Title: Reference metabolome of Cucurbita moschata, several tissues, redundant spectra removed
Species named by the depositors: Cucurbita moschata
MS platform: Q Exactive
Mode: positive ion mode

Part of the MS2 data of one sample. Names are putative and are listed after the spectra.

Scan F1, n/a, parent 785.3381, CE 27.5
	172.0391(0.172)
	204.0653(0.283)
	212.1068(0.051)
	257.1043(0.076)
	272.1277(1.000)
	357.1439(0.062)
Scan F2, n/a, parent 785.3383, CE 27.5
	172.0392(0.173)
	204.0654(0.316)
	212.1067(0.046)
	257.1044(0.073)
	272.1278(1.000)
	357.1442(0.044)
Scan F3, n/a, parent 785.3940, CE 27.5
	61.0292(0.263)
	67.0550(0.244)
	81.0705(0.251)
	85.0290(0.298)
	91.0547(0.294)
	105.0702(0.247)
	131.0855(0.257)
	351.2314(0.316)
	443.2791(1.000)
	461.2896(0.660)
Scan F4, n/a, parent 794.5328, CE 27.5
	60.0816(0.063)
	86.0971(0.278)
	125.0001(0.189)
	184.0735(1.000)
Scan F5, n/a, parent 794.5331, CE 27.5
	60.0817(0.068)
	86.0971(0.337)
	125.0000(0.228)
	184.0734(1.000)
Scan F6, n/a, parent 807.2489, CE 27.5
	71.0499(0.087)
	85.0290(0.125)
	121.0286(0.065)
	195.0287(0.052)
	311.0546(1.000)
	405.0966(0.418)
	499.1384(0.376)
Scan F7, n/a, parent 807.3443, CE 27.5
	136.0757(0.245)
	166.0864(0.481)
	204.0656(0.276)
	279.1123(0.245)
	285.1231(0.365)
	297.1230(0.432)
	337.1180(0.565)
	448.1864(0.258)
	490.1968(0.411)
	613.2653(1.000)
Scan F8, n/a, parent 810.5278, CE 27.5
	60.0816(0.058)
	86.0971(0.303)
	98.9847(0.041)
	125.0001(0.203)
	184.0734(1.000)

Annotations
F1 (785.3381): Not annotated.
F2 (785.3383): Unassigned.
F3 (785.3940): Composition C39H61O16+; not identified further.
Peak assignments: m/z 61.0292 C2H5O2+; m/z 67.0550 C5H7+; m/z 81.0705 C6H9+; m/z 85.0290 C4H5O2+; m/z 91.0547 C7H7+; m/z 105.0702 C8H9+; m/z 131.0855 C10H11+; m/z 443.2791 C27H39O5+; m/z 461.2896 C27H41O6+
F4 (794.5328): Unassigned.
F5 (794.5331): Unknown.
F6 (807.2489): No confident match or formula.
F7 (807.3443): Ion C41H51N4O13+, likely [M+H]+ of C41H50N4O13; structure open. Likely class: Tetrapyrroles and derivatives.
Peak assignments: m/z 136.0757 C8H10NO+; m/z 166.0864 C9H12NO2+; m/z 204.0656 C11H10NO3+; m/z 448.1864 C22H28N2O8+•; m/z 490.1968 C24H30N2O9+•; m/z 613.2653 C33H41O11+
Ranked candidates for C41H50N4O13 [M+H]+: C=CC1=C(C)C(Cc2[nH]c(C3c4[nH]c(Cc5[nH]c(C=O)c(C)c5CCOC5OC(CO)C(O)C(O)C5O)c(C)c4C(=O)C3C(=O)OC)c(CCC(=O)O)c2C)NC1=O (0.47); other (0.53)
F8 (810.5278): Composition C44H77NO10P+; not identified further.
Peak assignments: m/z 60.0816 C3H10N+; m/z 86.0971 C5H12N+; m/z 98.9847 H4O4P+; m/z 125.0001 C2H6O4P+; m/z 184.0734 C5H15NO4P+
Ranked candidates: CCCCCC=CCC1C=CC(=O)C1=CC1OC1CCCC(=O)OC(COC(=O)CCCCCCCCCCCCCCC)COP(=O)(O)OCC[N+](C)(C)C as [M]+ (0.09); CCC=CCC=CC=CC(O)CCCCCCCC(=O)OCC(COP(=O)(O)OCC[N+](C)(C)C)OC(=O)CCCCCCCCc1oc(CCC)c(C)c1C as [M+H]+ (0.05); CCC=CCC=CC=CC(O)CCCCCCCC(=O)OC(COC(=O)CCCCCCCCc1oc(CCC)c(C)c1C)COP(=O)(O)OCC[N+](C)(C)C as [M+H]+ (0.04); CCC=CCC(O)C=CC=CCCCCCCCC(=O)OCC(COP(=O)(O)OCC[N+](C)(C)C)OC(=O)CCCCCCCCc1oc(CCC)c(C)c1C as [M+H]+ (0.03); other (0.79)
